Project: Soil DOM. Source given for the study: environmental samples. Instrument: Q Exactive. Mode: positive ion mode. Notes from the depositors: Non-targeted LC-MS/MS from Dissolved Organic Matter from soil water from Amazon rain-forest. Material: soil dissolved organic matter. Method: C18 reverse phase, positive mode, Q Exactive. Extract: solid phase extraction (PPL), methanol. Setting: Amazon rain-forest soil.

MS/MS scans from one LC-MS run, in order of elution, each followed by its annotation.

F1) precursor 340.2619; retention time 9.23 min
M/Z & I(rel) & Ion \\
105.0695 & 6 & C8H9+ \\
130.1585 & 31 & C8H20N+ \\
133.0641 & 100 & C9H9O+ \\
149.0230 & 7 &  \\
211.1107 & 83 & C15H15O+ \\
340.2622 & 62 & C23H34NO+ precursor \\
Assignment: C23H34NO+; most likely C23H33NO as [M+H]+. No structure assigned. Estimated probability 0.73.

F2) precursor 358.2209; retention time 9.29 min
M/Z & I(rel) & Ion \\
88.0754 & 6 &  \\
98.9838 & 6 &  \\
165.0903 & 56 & C10H13O2+ \\
179.1058 & 28 & C11H15O2+ \\
183.0642 & 16 & C9H11O4+ \\
207.1006 & 87 &  \\
209.1528 & 9 & C13H21O2+ \\
221.1164 & 9 &  \\
225.1111 & 100 & C12H17O4+ \\
239.1270 & 13 & C13H19O4+ \\
291.1570 & 15 & C17H23O4+ (CH9NO2 lost) \\
309.1678 & 53 & C17H25O5+ (CH7NO lost) \\
323.1833 & 19 & C18H27O5+ (H2O + NH3 lost) \\
341.1953 & 12 & C18H29O6+ (NH3 lost) \\
Assignment: C18H32NO6+; most likely C18H28O6 as [M+NH4]+. No structure assigned. Estimated probability 0.99.

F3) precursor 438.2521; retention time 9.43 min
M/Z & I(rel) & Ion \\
134.0958 & 27 & C9H12N+ \\
305.1630 & 50 & C20H21N2O+ \\
345.1956 & 3 & C23H25N2O+ (C6H7N lost) \\
438.2521 & 100 & C29H32N3O+ precursor \\
Assignment: C29H32N3O+; most likely C29H31N3O as [M+H]+. No structure assigned. Estimated probability 0.91.

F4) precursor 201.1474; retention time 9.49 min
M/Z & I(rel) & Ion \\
81.0696 & 9 & C6H9+ \\
91.0538 & 33 & C7H7+ \\
93.0695 & 27 & C7H9+ \\
95.0851 & 77 & C7H11+ \\
109.1007 & 81 & C8H13+ (C3H8O3 lost) \\
119.0849 & 66 & C9H11+ (C2H10O3 lost) \\
137.0954 & 100 & C9H13O+ (C2H8O2 lost) \\
156.1375 & 3 &  \\
Assignment: Ion formula C11H21O3+; adduct and structure open. Estimated probability 1.00.

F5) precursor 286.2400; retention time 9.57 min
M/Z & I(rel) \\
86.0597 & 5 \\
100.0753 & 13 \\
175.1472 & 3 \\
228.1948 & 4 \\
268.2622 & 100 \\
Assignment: Unassigned.

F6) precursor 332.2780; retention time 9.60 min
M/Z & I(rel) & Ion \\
83.0853 & 5 & C6H11+ \\
91.0539 & 39 & C7H7+ \\
93.0696 & 10 & C7H9+ \\
95.0852 & 37 & C7H11+ \\
97.0646 & 10 & C6H9O+ \\
107.0850 & 23 & C8H11+ \\
109.1008 & 26 & C8H13+ \\
121.1007 & 16 & C9H13+ \\
135.1162 & 100 & C10H15+ \\
149.1320 & 12 & C11H17+ \\
153.1273 & 22 & C10H17O+ \\
191.1783 & 36 &  \\
209.1894 & 4 &  \\
240.2673 & 21 & C16H34N+ (C2H4O4 lost) \\
Assignment: Ion formula C18H38NO4+; adduct and structure open. Estimated probability 0.98.

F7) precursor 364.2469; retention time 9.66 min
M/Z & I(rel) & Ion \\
109.0644 & 12 & C7H9O+ \\
111.0800 & 19 & C7H11O+ \\
133.1005 & 17 & C10H13+ \\
139.0749 & 12 & C8H11O2+ \\
161.0954 & 11 & C11H13O+ \\
175.1110 & 20 & C12H15O+ \\
193.1211 & 10 & C12H17O2+ \\
203.1060 & 9 & C13H15O2+ \\
255.1728 & 19 & C18H23O+ \\
273.1837 & 13 & C18H25O2+ (C3H9NO2 lost) \\
297.1833 & 16 & C20H25O2+ (CH9NO2 lost) \\
315.1939 & 13 & C20H27O3+ (CH7NO lost) \\
329.2097 & 18 & C21H29O3+ (H2O + NH3 lost) \\
347.2203 & 100 & C21H31O4+ (NH3 lost) \\
Assignment: C21H34NO4+; most likely C21H30O4 as [M+NH4]+. No structure assigned. Estimated probability 0.99.

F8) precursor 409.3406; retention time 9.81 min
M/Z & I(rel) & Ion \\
81.0695 & 6 & C6H9+ \\
95.0851 & 8 & C7H11+ \\
182.1531 & 94 & C11H20NO+ \\
196.1686 & 19 & C12H22NO+ \\
199.1795 & 36 & C11H23N2O+ \\
210.1843 & 100 & C13H24NO+ \\
213.1949 & 7 & C12H25N2O+ \\
227.2108 & 20 & C13H27N2O+ \\
391.3303 & 4 &  \\
392.3141 & 11 & C24H42NO3+ (NH3 lost) \\
409.3397 & 16 & C24H45N2O3+ precursor \\
Assignment: Ion formula C24H45N2O3+; adduct and structure open. Estimated probability 0.99.

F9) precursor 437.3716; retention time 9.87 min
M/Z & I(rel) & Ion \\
81.0697 & 3 &  \\
95.0849 & 6 & C7H11+ \\
109.1007 & 3 &  \\
210.1844 & 100 & C13H24NO+ \\
227.2110 & 19 & C13H27N2O+ \\
437.3671 & 3 & C26H49N2O3+ precursor \\
Assignment: Ion formula C26H49N2O3+; adduct and structure open. Estimated probability 0.98.

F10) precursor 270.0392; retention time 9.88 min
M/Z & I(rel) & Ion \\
95.0849 & 1 &  \\
103.0539 & 1 & C8H7+ \\
110.9065 & 1 &  \\
114.8804 & 1 &  \\
121.0101 & 3 & C7H5S+ \\
135.0251 & 1 & C8H7S+ \\
136.0209 & 1 & C7H6NS+ \\
142.1615 & 1 &  \\
165.9773 & 5 & C7H4NS2+ \\
167.9935 & 1 & C7H6NS2+ \\
223.0445 & 3 & C14H9NS+• \\
236.0520 & 14 & C15H10NS+ (H2S lost) \\
237.0593 & 3 & C15H11NS+• \\
270.0392 & 100 & C15H12NS2+ precursor \\
Assignment: C15H12NS2+; most likely C15H11NS2 as [M+H]+. No structure assigned. Likely class: Benzothiazoles. Estimated probability 0.89.

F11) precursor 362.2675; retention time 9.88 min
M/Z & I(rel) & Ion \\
93.0696 & 6 & C7H9+ \\
111.0800 & 16 & C7H11O+ \\
119.0851 & 14 & C9H11+ \\
125.0955 & 13 & C8H13O+ \\
127.1113 & 20 & C8H15O+ \\
139.0747 & 9 & C8H11O2+ \\
149.0960 & 14 & C10H13O+ \\
159.1163 & 15 & C12H15+ \\
173.1317 & 15 & C13H17+ \\
177.1261 & 17 & C12H17O+ \\
203.1272 & 9 &  \\
215.1427 & 5 & C15H19O+ \\
327.2291 & 22 & C22H31O2+ (H2O + NH3 lost) \\
345.2407 & 100 & C22H33O3+ (NH3 lost) \\
Assignment: Ion formula C22H36NO3+; adduct and structure open. Estimated probability 1.00.

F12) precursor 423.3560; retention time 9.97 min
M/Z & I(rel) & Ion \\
81.0696 & 4 &  \\
95.0850 & 6 & C7H11+ \\
138.0908 & 7 & C8H12NO+ \\
196.1686 & 40 & C12H22NO+ \\
210.1843 & 100 & C13H24NO+ \\
213.1953 & 11 & C12H25N2O+ \\
227.2109 & 19 & C13H27N2O+ \\
367.1649 & 3 &  \\
406.3295 & 4 & C25H44NO3+ (NH3 lost) \\
423.3564 & 6 & C25H47N2O3+ precursor \\
Assignment: Ion formula C25H47N2O3+; adduct and structure open. Estimated probability 0.95.
